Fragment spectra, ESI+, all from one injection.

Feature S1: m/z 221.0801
69.033 = 24 C4H5O+, 83.049 = 5 C5H7O+, 90.976 = 2, 109.028 = 3 C6H5O2+, 111.044 = 41 C6H7O2+, 137.023 = 3 C7H5O3+ (C5H8O lost), 147.080 = 2 C10H11O+ (C2H2O3 lost), 151.075 = 3 C9H11O2+ (C3H2O2 lost), 161.059 = 2 C10H9O2+ (C2H4O2 lost), 165.054 = 4 C9H9O3+ (C3H4O lost), 165.091 = 2 C10H13O2+ (C2O2 lost), 175.075 = 6 C11H11O2+ (CH2O2 lost), 177.054 = 3 C10H9O3+ (C2H4O lost), 191.070 = 4 C11H11O3+ (CH2O lost), 193.085 = 9 C11H13O3+ (CO lost), 203.069 = 4 C12H11O3+ (H2O lost), 203.105 = 2, 221.080 = 100 C12H13O4+ precursor.
Assignment: The ion is C12H13O4+. Estimated probability 0.99. RT 3.4 min.

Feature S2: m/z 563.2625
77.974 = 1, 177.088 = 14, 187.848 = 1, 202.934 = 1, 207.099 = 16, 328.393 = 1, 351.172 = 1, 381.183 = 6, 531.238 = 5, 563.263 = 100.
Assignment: No annotation. RT 3.4 min.

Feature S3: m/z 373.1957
72.081 = 7 C4H10N+, 84.081 = 8 C5H10N+, 86.060 = 2 C4H8NO+, 102.091 = 2 C5H12NO+, 128.107 = 3 C7H14NO+, 129.054 = 2 C6H9O3+, 146.081 = 6 C6H12NO3+, 179.154 = 4 C11H19N2+, 200.128 = 9 C10H18NO3+, 218.138 = 13 C10H20NO4+, 225.159 = 22 C12H21N2O2+, 228.122 = 7 C11H18NO4+, 246.133 = 12 C11H20NO5+, 253.154 = 12 C13H21N2O3+, 345.201 = 26 C16H29N2O6+ (CO lost), 346.204 = 2, 355.185 = 3 C17H27N2O6+ (H2O lost), 373.195 = 100 C17H29N2O7+ precursor.
Assignment: Likely formula C17H28N2O7 ([M+H]+, ion C17H29N2O7+). Estimated probability 0.84. RT 3.4 min.

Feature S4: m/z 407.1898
69.033 = 25 C4H5O+, 73.065 = 6 C4H9O+, 81.033 = 16 C5H5O+, 83.049 = 22 C5H7O+, 85.028 = 9 C4H5O2+, 93.033 = 9 C6H5O+, 111.044 = 100 C6H7O2+, 115.075 = 7 C6H11O2+, 129.054 = 39 C6H9O3+, 144.080 = 8, 145.084 = 7, 147.065 = 20 C6H11O4+, 153.054 = 16 C8H9O3+, 189.075 = 60 C8H13O5+, 207.085 = 30 C8H15O6+, 211.095 = 9 C11H15O4+, 289.128 = 14 C13H21O7+, 389.229 = 16.
Assignment: The ion is C18H31O10+. Estimated probability 0.99. RT 3.5 min.

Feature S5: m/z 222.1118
58.064 = 9 C3H8N+, 69.069 = 21 C5H9+, 83.048 = 15 C5H7O+, 94.028 = 34 C5H4NO+, 99.044 = 22 C5H7O2+, 111.044 = 7 C6H7O2+, 119.049 = 9 C8H7O+, 125.059 = 19 C7H9O2+ (C5H7NO lost), 135.080 = 9 C9H11O+ (C3H5NO2 lost), 136.112 = 11 C9H14N+ (C3H2O3 lost), 162.091 = 35 C10H12NO+ (C2H4O2 lost), 177.090 = 20 C11H13O2+ (CH3NO lost), 178.122 = 11 C11H16NO+ (CO2 lost), 181.085 = 13 C10H13O3+ (C2H3N lost), 181.133 = 12, 195.149 = 14, 205.085 = 33 C12H13O3+ (NH3 lost), 222.112 = 100 C12H16NO3+ precursor.
Assignment: The ion is C12H16NO3+. Estimated probability 1.00. RT 3.5 min.

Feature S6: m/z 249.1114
131.085 = 12 C10H11+, 139.039 = 24 C7H7O3+, 143.085 = 18 C11H11+, 144.080 = 50, 145.101 = 18 C11H13+, 147.080 = 16 C10H11O+, 161.096 = 30 C11H13O+ (C3H4O3 lost), 171.080 = 51 C12H11O+ (C2H6O3 lost), 175.075 = 17 C11H11O2+ (C3H6O2 lost), 175.111 = 13 C12H15O+ (C2H2O3 lost), 189.090 = 40 C12H13O2+ (C2H4O2 lost), 193.049 = 13 C10H9O4+ (C4H8 lost), 203.105 = 23 C13H15O2+ (CH2O2 lost), 203.119 = 12, 207.101 = 24 C12H15O3+ (C2H2O lost), 217.085 = 22 C13H13O3+ (CH4O lost), 231.101 = 19 C14H15O3+ (H2O lost), 249.111 = 100 C14H17O4+ precursor.
Assignment: The ion is C14H17O4+. Estimated probability 1.00. RT 3.5 min.
Structure candidates for C14H16O4 [M+H]+, most likely first: 0.14 nigerapyrone D, COc1cc(C=CC(C)=CC(C)=O)oc(=O)c1C; 0.09 COc1cc(=O)oc(C=CC(C)=CC(C)=O)c1C (in silico); 0.04 COc1cc(C(C)=CC=CC(C)=O)oc(=O)c1C (in silico); 0.73 not listed

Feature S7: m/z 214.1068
57.068 = 2, 57.071 = 8, 81.071 = 2, 85.066 = 7, 86.097 = 8, 95.085 = 3, 102.018 = 2, 129.091 = 3, 140.034 = 3, 144.102 = 2, 149.940 = 4, 151.073 = 3, 154.086 = 3, 172.096 = 100 C8H14NO3+ (C2H2O lost), 173.100 = 4, 187.075 = 5, 196.096 = 4 C10H14NO3+ (H2O lost), 214.106 = 21 C10H16NO4+ precursor.
Assignment: The ion is C10H16NO4+. Estimated probability 1.00. RT 3.5 min.

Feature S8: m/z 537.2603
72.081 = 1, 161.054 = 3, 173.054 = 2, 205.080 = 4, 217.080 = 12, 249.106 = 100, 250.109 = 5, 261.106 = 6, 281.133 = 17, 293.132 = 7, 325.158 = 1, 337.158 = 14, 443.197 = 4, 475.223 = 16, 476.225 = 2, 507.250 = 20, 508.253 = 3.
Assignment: Unassigned. RT 3.6 min.

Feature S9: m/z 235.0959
83.049 = 4 C5H7O+, 129.069 = 5 C10H9+, 136.001 = 3, 139.039 = 10 C7H7O3+ (C6H8O lost), 157.064 = 3, 158.072 = 3, 161.059 = 3, 161.096 = 19 C11H13O+ (C2H2O3 lost), 174.067 = 11 C11H10O2+•, 175.075 = 35 C11H11O2+ (C2H4O2 lost), 179.070 = 11 C10H11O3+ (C3H4O lost), 185.059 = 19 C12H9O2+ (CH6O2 lost), 189.090 = 31 C12H13O2+ (CH2O2 lost), 191.070 = 7 C11H11O3+ (C2H4O lost), 217.085 = 100 C13H13O3+ (H2O lost), 217.120 = 3, 218.089 = 7, 235.095 = 28 C13H15O4+ precursor.
Assignment: The ion is C13H15O4+. Estimated probability 1.00. RT 3.6 min.

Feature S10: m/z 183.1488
55.054 = 2, 57.070 = 19 C4H9+, 72.081 = 100 C4H10N+, 73.084 = 3, 83.049 = 5 C5H7O+, 84.080 = 2, 85.064 = 2, 98.984 = 1, 100.075 = 46 C5H10NO+ (C5H9N lost), 101.079 = 2, 123.044 = 1, 139.075 = 1, 156.138 = 12 C9H18NO+ (HCN lost), 183.148 = 2 C10H19N2O+ precursor.
Assignment: The ion is C10H19N2O+. Estimated probability 1.00. RT 3.6 min.

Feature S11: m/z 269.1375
111.080 = 11 C7H11O+, 113.059 = 19 C6H9O2+, 139.039 = 8 C7H7O3+, 139.075 = 15 C8H11O2+, 141.054 = 15 C7H9O3+, 147.080 = 16 C10H11O+, 165.090 = 17 C10H13O2+, 179.106 = 10 C11H15O2+ (C3H6O3 lost), 181.085 = 19 C10H13O3+ (C4H8O2 lost), 192.078 = 15 C11H12O3+•, 207.101 = 27 C12H15O3+ (C2H6O2 lost), 209.117 = 45 C12H17O3+ (C2H4O2 lost), 223.096 = 7 C12H15O4+ (C2H6O lost), 224.103 = 23 C12H16O4+•, 225.111 = 41 C12H17O4+ (C2H4O lost), 233.117 = 8 C14H17O3+ (2 H2O lost), 251.127 = 28 C14H19O4+ (H2O lost), 269.138 = 100 C14H21O5+ precursor.
Assignment: The ion is C14H21O5+. Estimated probability 1.00. RT 3.6 min.

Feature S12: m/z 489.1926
69.033 = 10 C4H5O+, 81.033 = 11 C5H5O+, 83.049 = 12 C5H7O+, 111.044 = 50 C6H7O2+, 129.054 = 14 C6H9O3+, 141.052 = 5 C5H10NaO3+, 153.054 = 5 C8H9O3+, 171.064 = 5 C8H11O4+, 189.075 = 20 C8H13O5+, 231.085 = 13 C10H15O6+, 249.096 = 6 C10H17O7+, 253.068 = 10 C10H14NaO6+, 255.083 = 81 C10H16NaO6+, 311.109 = 6 C13H20NaO7+, 313.124 = 5 C13H22NaO7+, 371.130 = 85 C15H24NaO9+, 372.133 = 7, 489.192 = 100 C20H34NaO12+ precursor.
Assignment: Likely formula C20H34O12 ([M+Na]+, ion C20H34NaO12+). Estimated probability 0.99. RT 3.7 min.

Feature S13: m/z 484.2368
69.033 = 19 C4H5O+, 73.065 = 5 C4H9O+, 81.033 = 25 C5H5O+, 83.049 = 19 C5H7O+, 85.028 = 6 C4H5O2+, 111.044 = 100 C6H7O2+, 115.075 = 24 C6H11O2+, 129.054 = 33 C6H9O3+, 153.054 = 26 C8H9O3+, 171.065 = 16 C8H11O4+, 189.075 = 82 C8H13O5+, 207.084 = 6, 231.086 = 90 C10H15O6+, 232.088 = 4, 249.096 = 51 C10H17O7+, 289.128 = 5 C13H21O7+, 331.137 = 21, 349.149 = 7 C15H25O9+.
Assignment: Likely formula C20H34O12 ([M+NH4]+, ion C20H38NO12+). Estimated probability 1.00. RT 3.7 min.

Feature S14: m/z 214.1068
57.070 = 11 C4H9+, 69.070 = 2, 81.070 = 3, 85.065 = 7 C5H9O+, 86.096 = 9 C5H12N+, 88.076 = 2, 95.085 = 3, 102.018 = 3, 116.070 = 3, 139.073 = 2, 140.034 = 4, 149.940 = 3, 151.073 = 2, 154.086 = 3, 172.096 = 100 C8H14NO3+ (C2H2O lost), 173.100 = 4, 196.096 = 5 C10H14NO3+ (H2O lost), 214.107 = 20 C10H16NO4+ precursor.
Assignment: The ion is C10H16NO4+. Estimated probability 1.00. RT 3.8 min.

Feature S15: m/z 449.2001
55.054 = 5 C4H7+, 69.033 = 15 C4H5O+, 72.081 = 9, 73.065 = 6 C4H9O+, 81.033 = 13 C5H5O+, 83.049 = 24 C5H7O+, 93.033 = 4 C6H5O+, 111.044 = 100 C6H7O2+, 112.047 = 5, 115.075 = 22 C6H11O2+, 129.054 = 17 C6H9O3+, 153.054 = 18 C8H9O3+, 171.065 = 7 C8H11O4+, 177.088 = 5, 189.075 = 24 C8H13O5+, 231.086 = 22 C10H15O6+, 249.095 = 6 C10H17O7+, 331.138 = 6 C15H23O8+.
Assignment: Likely formula C20H32O11 ([M+H]+, ion C20H33O11+). Estimated probability 0.97. RT 3.8 min.

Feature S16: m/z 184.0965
57.070 = 13 C4H9+, 72.081 = 59 C4H10N+, 81.070 = 12 C6H9+, 83.049 = 8 C5H7O+, 84.959 = 6, 93.070 = 6 C7H9+ (C2H5NO3 lost), 97.065 = 6 C6H9O+ (C3H5NO2 lost), 100.075 = 35 C5H10NO+ (C4H4O2 lost), 121.101 = 12, 123.044 = 8 C7H7O2+ (C2H7NO lost), 125.059 = 35 C7H9O2+ (C2H5NO lost), 139.075 = 47 C8H11O2+ (CH3NO lost), 157.086 = 6 C8H13O3+ (HCN lost), 165.091 = 6, 166.085 = 11 C9H12NO2+ (H2O lost), 167.070 = 26 C9H11O3+ (NH3 lost), 167.106 = 7, 184.096 = 100 C9H14NO3+ precursor.
Assignment: Likely formula C9H13NO3 ([M+H]+, ion C9H14NO3+). Estimated probability 0.86. RT 3.8 min.
Structure candidates for C9H13NO3 [M+H]+, most likely first: 0.25 3-Aipta, CC(=O)C1=C(O)C(C(C)C)NC1=O; 0.09 5-ethyl-3-(1-hydroxyethylidene)piperidine-2,4-dione, CCC1CNC(=O)C(=C(C)O)C1=O; 0.66 not listed

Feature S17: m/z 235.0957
81.070 = 9 C6H9+, 95.085 = 10 C7H11+, 109.065 = 19 C7H9O+, 125.023 = 11 C6H5O3+, 127.039 = 13 C6H7O3+, 135.044 = 8 C8H7O2+, 161.096 = 21 C11H13O+ (C2H2O3 lost), 174.067 = 12 C11H10O2+•, 175.075 = 34 C11H11O2+ (C2H4O2 lost), 179.070 = 13 C10H11O3+ (C3H4O lost), 185.059 = 13 C12H9O2+ (CH6O2 lost), 189.090 = 40 C12H13O2+ (CH2O2 lost), 191.070 = 34 C11H11O3+ (C2H4O lost), 193.049 = 19 C10H9O4+ (C3H6 lost), 207.065 = 9 C11H11O4+ (C2H4 lost), 216.101 = 9, 217.085 = 100 C13H13O3+ (H2O lost), 235.095 = 95 C13H15O4+ precursor.
Assignment: Likely formula C13H14O4 ([M+H]+, ion C13H15O4+). Estimated probability 0.81. RT 3.8 min.

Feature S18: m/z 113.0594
53.002 = 1, 67.054 = 5 C5H7+ (CH2O2 lost), 68.049 = 4, 69.033 = 68 C4H5O+ (C2H4O lost), 69.070 = 4 C5H9+ (CO2 lost), 70.029 = 8, 70.037 = 2, 70.065 = 7, 71.049 = 3 C4H7O+ (C2H2O lost), 72.080 = 1, 79.054 = 5, 85.065 = 1, 95.049 = 3 C6H7O+ (H2O lost), 96.008 = 4, 96.044 = 1, 96.080 = 12, 97.065 = 2, 113.059 = 100 C6H9O2+ precursor.
Assignment: The ion is C6H9O2+. Possibly formed in the source. Estimated probability 1.00. RT 3.8 min.

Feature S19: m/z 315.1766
55.029 = 1, 163.072 = 100 C6H7N6+, 164.077 = 3, 177.088 = 19, 207.098 = 7, 209.114 = 9 C8H13N6O+, 239.125 = 17 C9H15N6O2+ (C3H8O2 lost), 240.126 = 1, 251.127 = 2, 269.138 = 1, 285.166 = 1.
Assignment: The ion is C12H23N6O4+. This ion alone may not settle the call. Estimated probability 0.96. RT 3.8 min.

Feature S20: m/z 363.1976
99.044 = 1, 163.072 = 100 C6H7N6+, 164.077 = 3, 177.088 = 76 C7H9N6+, 178.092 = 3, 193.083 = 2, 207.098 = 82, 208.102 = 4, 225.109 = 16, 239.124 = 19, 240.128 = 1, 255.120 = 2, 269.135 = 32 C10H17N6O3+ (C3H10O3 lost), 270.137 = 2, 283.151 = 4, 287.145 = 5 C10H19N6O4+ (C3H8O2 lost), 301.161 = 3.
Assignment: Likely formula C13H26N6O6 ([M+H]+, ion C13H27N6O6+). Class: Organonitrogen compounds. Estimated probability 0.94. RT 3.8 min.
Structure candidates for C13H26N6O6 [M+H]+, most likely first: 0.46 COCN(CO)c1nc(N(CO)COC)nc(N(COC)COC)n1; 0.23 COCN(COC)c1nc(N(CO)CO)nc(N(COC)COC)n1; 0.31 not listed

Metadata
Organism or sample type: Alternaria
Instrument: Q Exactive
Extract: ethyl acetate
Time: 3 weeks
Method: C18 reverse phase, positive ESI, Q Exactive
Material: fungal culture extract
Study: Chemical and Genetic Fungal Diversity
